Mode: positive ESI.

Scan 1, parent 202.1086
69.0706:3%
84.0450:3%
84.9606:10%
114.0556:4%
120.0571:13%
126.0567:11%
132.9715:3%
134.0726:4%
138.0568:9%
144.0679:4%
161.0822:100% = C8H9N4+ loss of C2H3N
162.0098:11%
162.0885:11%
163.1001:3%
179.0957:28%
202.1122:22%
Interpretation: Composition C10H12N5+; not identified further. Elutes at 174 s.

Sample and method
Organism or sample type: Mus musculus
Acquired on: Q-Exactive
Preparation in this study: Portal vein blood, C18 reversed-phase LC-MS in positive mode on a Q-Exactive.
Medium: high-fat diet
Material: portal vein blood
Method: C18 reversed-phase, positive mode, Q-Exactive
Genotype: LDLR knockout
Dataset: Mouse Blood Metabolites
Keywords: Mouse, Blood
Repository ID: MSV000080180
